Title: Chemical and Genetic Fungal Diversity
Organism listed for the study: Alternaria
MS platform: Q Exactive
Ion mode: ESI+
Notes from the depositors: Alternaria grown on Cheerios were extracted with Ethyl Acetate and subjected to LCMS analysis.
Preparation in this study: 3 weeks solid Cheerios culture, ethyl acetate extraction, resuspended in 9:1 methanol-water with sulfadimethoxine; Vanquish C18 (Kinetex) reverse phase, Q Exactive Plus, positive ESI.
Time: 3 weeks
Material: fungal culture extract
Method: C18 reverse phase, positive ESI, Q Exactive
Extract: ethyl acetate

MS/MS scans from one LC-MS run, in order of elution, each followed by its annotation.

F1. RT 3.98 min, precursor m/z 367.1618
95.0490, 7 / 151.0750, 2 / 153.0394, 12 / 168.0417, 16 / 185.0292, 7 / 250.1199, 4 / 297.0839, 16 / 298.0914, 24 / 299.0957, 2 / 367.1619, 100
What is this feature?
C19H24N2NaO4+; most likely C19H24N2O4 as [M+Na]+. No structure assigned.
Assigned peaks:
95.0490 = C6H7O+
151.0750 = C9H11O2+
168.0417 = C9H7NNaO+ (C10H17NO3 lost)
250.1199 = C15H17NNaO+ (C4H7NO3 lost)
297.0839 = C14H14N2NaO4+ (C5H10 lost)
298.0914 = C14H15N2NaO4+•
367.1619 = C19H24N2NaO4+ precursor

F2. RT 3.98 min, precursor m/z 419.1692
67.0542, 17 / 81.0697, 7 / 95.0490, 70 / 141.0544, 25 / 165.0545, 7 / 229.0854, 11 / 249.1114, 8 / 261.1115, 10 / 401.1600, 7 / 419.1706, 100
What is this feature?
C22H27O8+; most likely C22H26O8 as [M+H]+. No structure assigned.
Possible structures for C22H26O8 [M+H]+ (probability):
Ochraceopone D, Cc1oc(=O)c2c(c1C)OC1(C)C(=C2)C(C)C2(O)CC(=O)C(C)(C)C(=O)C2(O)C1O, p=0.14
not listed, p=0.86
Assigned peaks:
67.0542 = C5H7+
81.0697 = C6H9+
95.0490 = C6H7O+
141.0544 = C7H9O3+
165.0545 = C9H9O3+
229.0854 = C14H13O3+ (C8H14O5 lost)
249.1114 = C14H17O4+ (C8H10O4 lost)
261.1115 = C15H17O4+ (C7H10O4 lost)
401.1600 = C22H25O7+ (H2O lost)
419.1706 = C22H27O8+ precursor

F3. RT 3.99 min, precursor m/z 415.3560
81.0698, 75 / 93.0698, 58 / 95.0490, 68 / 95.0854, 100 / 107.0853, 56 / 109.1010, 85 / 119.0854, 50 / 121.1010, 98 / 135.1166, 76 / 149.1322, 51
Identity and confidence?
Composition C28H47O2+; not identified further.
Assigned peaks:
81.0698 = C6H9+
93.0698 = C7H9+
95.0490 = C6H7O+
95.0854 = C7H11+
107.0853 = C8H11+
109.1010 = C8H13+
119.0854 = C9H11+
121.1010 = C9H13+
135.1166 = C10H15+
149.1322 = C11H17+

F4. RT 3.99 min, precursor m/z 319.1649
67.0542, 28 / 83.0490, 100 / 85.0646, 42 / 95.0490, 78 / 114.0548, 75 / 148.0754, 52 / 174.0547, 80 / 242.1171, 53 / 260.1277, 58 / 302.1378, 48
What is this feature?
C17H23N2O4+; most likely C17H22N2O4 as [M+H]+. No structure assigned.
Assigned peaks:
67.0542 = C5H7+
83.0490 = C5H7O+
85.0646 = C5H9O+
95.0490 = C6H7O+
114.0548 = C5H8NO2+
148.0754 = C9H10NO+ (C8H13NO3 lost)
174.0547 = C10H8NO2+ (C7H15NO2 lost)
242.1171 = C15H16NO2+ (C2H7NO2 lost)
260.1277 = C15H18NO3+ (C2H5NO lost)
302.1378 = C17H20NO4+ (NH3 lost)

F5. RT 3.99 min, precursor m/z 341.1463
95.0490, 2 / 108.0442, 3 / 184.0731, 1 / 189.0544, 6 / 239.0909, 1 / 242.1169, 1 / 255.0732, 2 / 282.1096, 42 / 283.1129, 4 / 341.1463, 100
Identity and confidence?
C17H22N2NaO4+; most likely C17H22N2O4 as [M+Na]+. No structure assigned.
Assigned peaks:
95.0490 = C6H7O+
108.0442 = C6H6NO+
189.0544 = C11H9O3+ (C6H13N2NaO lost)
282.1096 = C15H17NNaO3+ (C2H5NO lost)
341.1463 = C17H22N2NaO4+ precursor
